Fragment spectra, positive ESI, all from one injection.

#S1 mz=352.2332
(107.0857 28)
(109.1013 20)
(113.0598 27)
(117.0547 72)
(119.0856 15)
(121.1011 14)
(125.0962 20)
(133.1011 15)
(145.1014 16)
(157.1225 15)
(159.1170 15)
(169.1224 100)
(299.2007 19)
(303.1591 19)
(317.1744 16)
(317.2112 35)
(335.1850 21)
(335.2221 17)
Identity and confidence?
Ion C16H34NO7+, likely [M+NH4]+ of C16H30O7; structure open. Observed at 9.4 min.
Fragment ions: 169.1224: C10H17O2+ (loss of C6H17NO5) | 159.1170: C12H15+ (loss of C4H19NO7) | 157.1225: C9H17O2+ (loss of C7H17NO5) | 145.1014: C11H13+ | 133.1011: C10H13+ | 125.0962: C8H13O+ | 121.1011: C9H13+ | 119.0856: C9H11+ | 117.0547: C5H9O3+ | 113.0598: C6H9O2+ | 109.1013: C8H13+ | 107.0857: C8H11+

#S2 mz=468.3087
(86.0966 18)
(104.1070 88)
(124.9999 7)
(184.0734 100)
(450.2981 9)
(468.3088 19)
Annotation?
[M+H]+ of LPC 14:0, C22H46NO7P (rule-based lipid annotation). Observed at 9.5 min.
Fragment ions: 468.3088: C22H47NO7P+ precursor | 450.2981: C22H45NO6P+ (loss of H2O) | 184.0734: C5H15NO4P+ | 124.9999: C2H6O4P+ | 104.1070: C5H14NO+ | 86.0966: C5H12N+

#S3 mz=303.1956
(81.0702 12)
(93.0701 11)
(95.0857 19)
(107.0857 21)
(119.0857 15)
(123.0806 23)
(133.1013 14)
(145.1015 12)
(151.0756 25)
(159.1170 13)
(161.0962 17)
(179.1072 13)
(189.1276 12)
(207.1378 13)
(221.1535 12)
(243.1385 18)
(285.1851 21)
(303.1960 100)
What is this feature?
Composition C19H27O3+; not identified further. Observed at 9.5 min.
Fragment ions: 303.1960: C19H27O3+ precursor | 285.1851: C19H25O2+ (loss of H2O) | 243.1385: C16H19O2+ (loss of C3H8O) | 221.1535: C14H21O2+ (loss of C5H6O) | 207.1378: C13H19O2+ (loss of C6H8O) | 189.1276: C13H17O+ (loss of C6H10O2) | 179.1072: C11H15O2+ (loss of C8H12O) | 161.0962: C11H13O+ (loss of C8H14O2) | 159.1170: C12H15+ (loss of C7H12O3) | 151.0756: C9H11O2+ (loss of C10H16O) | 145.1015: C11H13+ (loss of C8H14O3) | 133.1013: C10H13+ (loss of C9H14O3) | 123.0806: C8H11O+ (loss of C11H16O2) | 119.0857: C9H11+ (loss of C10H16O3) | 107.0857: C8H11+ (loss of C11H16O3) | 95.0857: C7H11+ | 93.0701: C7H9+ | 81.0702: C6H9+

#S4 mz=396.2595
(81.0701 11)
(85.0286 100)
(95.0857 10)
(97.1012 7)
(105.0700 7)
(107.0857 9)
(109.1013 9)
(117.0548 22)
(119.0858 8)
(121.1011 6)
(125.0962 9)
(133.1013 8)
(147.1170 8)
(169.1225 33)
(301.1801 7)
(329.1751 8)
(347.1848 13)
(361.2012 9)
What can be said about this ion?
Ion C18H38NO8+, likely [M+NH4]+ of C18H34O8; structure open. Observed at 9.4 min.
Fragment ions: 169.1225: C10H17O2+ | 147.1170: C11H15+ | 133.1013: C10H13+ | 125.0962: C8H13O+ | 121.1011: C9H13+ | 119.0858: C9H11+ | 117.0548: C5H9O3+ | 109.1013: C8H13+ | 107.0857: C8H11+ | 105.0700: C8H9+ | 97.1012: C7H13+ | 95.0857: C7H11+ | 85.0286: C4H5O2+ | 81.0701: C6H9+

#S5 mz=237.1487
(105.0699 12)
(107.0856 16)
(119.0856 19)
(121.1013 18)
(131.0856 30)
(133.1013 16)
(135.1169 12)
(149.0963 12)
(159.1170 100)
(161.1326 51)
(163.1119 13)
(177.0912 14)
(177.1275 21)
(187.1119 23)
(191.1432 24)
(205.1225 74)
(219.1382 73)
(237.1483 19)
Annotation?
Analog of Methyl jasmonate (CCC=CCC1C(=O)CCC1CC(=O)OC); mass difference +12.0000, +C. (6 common, 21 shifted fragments) Ion C14H21O3+, neutral C14H20O3. The scaffold is a hypothesis. Observed at 9.5 min.
Fragment ions: 237.1483: C14H21O3+ precursor | 219.1382: C14H19O2+ (loss of H2O) | 205.1225: C13H17O2+ (loss of CH4O) | 187.1119: C13H15O+ (loss of CH6O2) | 177.1275: C12H17O+ (loss of C2H4O2) | 177.0912: C11H13O2+ (loss of C3H8O) | 163.1119: C11H15O+ (loss of C3H6O2) | 161.1326: C12H17+ (loss of C2H4O3) | 159.1170: C12H15+ (loss of C2H6O3) | 149.0963: C10H13O+ (loss of C4H8O2) | 135.1169: C10H15+ (loss of C4H6O3) | 133.1013: C10H13+ (loss of C4H8O3) | 131.0856: C10H11+ (loss of C4H10O3) | 121.1013: C9H13+ (loss of C5H8O3) | 119.0856: C9H11+ (loss of C5H10O3) | 107.0856: C8H11+ (loss of C6H10O3) | 105.0699: C8H9+ (loss of C6H12O3)

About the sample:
Source given for the study: Ocean Environmental Samples
Acquired on: Q Exactive
Method: Q Exactive
Data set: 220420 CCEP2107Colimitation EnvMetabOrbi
Keywords: Ocean
MassIVE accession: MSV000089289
